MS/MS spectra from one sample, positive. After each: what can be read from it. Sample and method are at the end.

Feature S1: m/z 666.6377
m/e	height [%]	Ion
60.0446	100	C2H6NO+
282.2794	50	C18H36NO+
57.0702	42	C4H9+
329.0849	33
648.6279	32	C42H82NO3+ (loss of H2O)
264.2686	28	C18H34N+
328.0815	26
385.1461	25
55.0545	21	C4H7+
554.3366	21
56.0498	18	C3H6N+
300.2892	17	C18H38NO2+
610.3975	17
442.2121	17
497.2715	15
67.0543	10	C5H7+
441.2097	10
384.1436	9
95.0855	9	C7H11+
553.3335	8
81.0699	8	C6H9+
69.0700	8	C5H9+
498.2756	8
93.0700	7	C7H9+
666.6314	7	C42H84NO4+ (precursor)
318.2985	7
79.0545	7	C6H7+
386.1462	6
Assignment: Likely formula C42H83NO4 ([M+H]+, ion C42H84NO4+). Class: Sphingolipids. Confidence 0.97. Elutes at 5.1 min.

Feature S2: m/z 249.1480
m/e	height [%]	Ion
95.0855	100	C7H11+
81.0698	97	C6H9+
193.1221	76	C12H17O2+ (loss of C3H4O)
67.0543	70	C5H7+
57.0701	54	C4H9+
93.0698	54	C7H9+
91.0539	49	C7H7+
109.1012	42	C8H13+
220.9844	36
79.0542	33	C6H7+
105.0697	32	C8H9+
55.0545	31	C4H7+
69.0698	27	C5H9+
121.0644	27	C8H9O+
231.1376	24	C15H19O2+ (loss of H2O)
119.0851	22	C9H11+
161.0957	21	C11H13O+ (loss of C4H8O2)
137.0598	20	C8H9O2+
83.0855	20	C6H11+
95.0490	19	C6H7O+
107.0853	19	C8H11+
249.1465	17	C15H21O3+ (precursor)
121.1011	11	C9H13+
107.0490	11	C7H7O+
123.1165	10	C9H15+
145.1010	10	C11H13+
133.1012	8	C10H13+
231.2097	8
Assignment: Composition C15H21O3+; not identified further. Confidence 1.00. Elutes at 0.2 min.

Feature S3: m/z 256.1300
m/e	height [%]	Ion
256.1320	100	C14H19NNaO2+ (precursor)
57.0701	45	C4H9+
88.0754	41	C4H10NO+
86.0962	35	C5H12N+
70.0652	30	C4H8N+
69.0699	29	C5H9+
215.1041	28	C12H16NaO2+ (loss of C2H3N)
214.1089	26
216.1119	25	C12H17NaO2+•
187.0038	23
81.0446	16
174.0774	16
110.0713	15
173.0818	15	C9H12NNaO+•
137.0819	14
188.0934	13
175.0980	12	C11H13NO+•
163.9880	12
55.0543	12	C4H7+
211.1444	12
215.0356	11
210.2215	11
135.0666	11
134.0710	10
102.0912	10	C5H12NO+
161.0813	10
95.0856	10	C7H11+
72.0808	9	C4H10N+
Assignment: Composition C14H19NNaO2+; not identified further. Another ion of the same compound would help confirm this. Confidence 0.93. Elutes at 4.9 min.

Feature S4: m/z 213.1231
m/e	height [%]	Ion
69.0699	100	C5H9+
55.0545	76	C4H7+
84.0443	66	C4H6NO+
88.0755	63	C4H10NO+
72.0808	55	C4H10N+
57.0701	55	C4H9+
86.0963	53	C5H12N+
83.0853	50	C6H11+
97.1011	46	C7H13+
81.0698	45	C6H9+
67.0543	43	C5H7+
70.0651	41	C4H8N+
213.1241	39	C10H17N2O3+ (precursor)
95.0854	38	C7H11+
125.0707	33	C6H9N2O+ (loss of C4H8O2)
93.0697	32	C7H9+
195.0766	29
86.0599	27	C4H8NO+
79.0542	26	C6H7+
107.0854	25	C8H11+
84.0808	24	C5H10N+
121.1012	23	C9H13+ (loss of CH4N2O3)
113.9635	23
97.0647	23	C6H9O+
167.1179	22	C9H15N2O+ (loss of CH2O2)
83.0491	20	C5H7O+
100.0392	19	C4H6NO2+
71.0855	19	C5H11+
Assignment: Composition C10H17N2O3+; not identified further. Class: Diazines. Confidence 0.90. Elutes at 0.1 min.

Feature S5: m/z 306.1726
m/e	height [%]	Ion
71.0855	100	C5H11+
57.0701	69	C4H9+
105.0004	43	C3H5O2S+
306.1725	27	C14H28NO4S+ (precursor)
113.1323	16	C8H17+
217.1256	16	C11H21O2S+ (loss of C3H7NO2)
69.0699	10	C5H9+
130.0318	8	C5H8NOS+
260.1677	8	C13H26NO2S+ (loss of CH2O2)
167.9934	6
177.0215	6	C6H9O4S+
76.0216	6	C2H6NS+
289.1464	5	C14H25O4S+ (loss of NH3)
85.0105	4	C4H5S+
70.0651	4	C4H8N+
176.0370	4
95.0852	4
113.0054	4
55.0544	4
86.0962	3
55.0181	3
67.0543	3
Assignment: Composition C14H28NO4S+; not identified further. Class: Carboxylic acids and derivatives. Confidence 1.00. Elutes at 2.6 min.

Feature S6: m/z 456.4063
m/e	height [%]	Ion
85.0283	100	C4H5O2+
456.4037	51	C27H54NO4+ (precursor)
60.0810	11	C3H10N+
Assignment: Composition C27H54NO4+; not identified further. Class: Fatty Acyls. Confidence 1.00. Elutes at 3.1 min.

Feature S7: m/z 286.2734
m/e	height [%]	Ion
268.2632	100	C17H34NO+ (loss of H2O)
286.2737	50	C17H36NO2+ (precursor)
86.0599	24	C4H8NO+
100.0756	24	C5H10NO+
57.0701	10	C4H9+
58.0653	5	C3H8N+
71.0855	4
70.0651	4
118.0860	4
56.0497	3
Assignment: Likely formula C17H35NO2 ([M+H]+, ion C17H36NO2+). Confidence 0.90. Elutes at 2.8 min.

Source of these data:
Source: Mus musculus
Mass spectrometer: Q Exactive
Time: 89 days post infection
Setting: jejunum
Method: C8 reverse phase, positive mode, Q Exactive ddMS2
Treatment: uninfected control
Distance from anus: 25 cm
Health: healthy
Material: small intestine tissue
Title: Mice GIMap Small-Intestine Positive
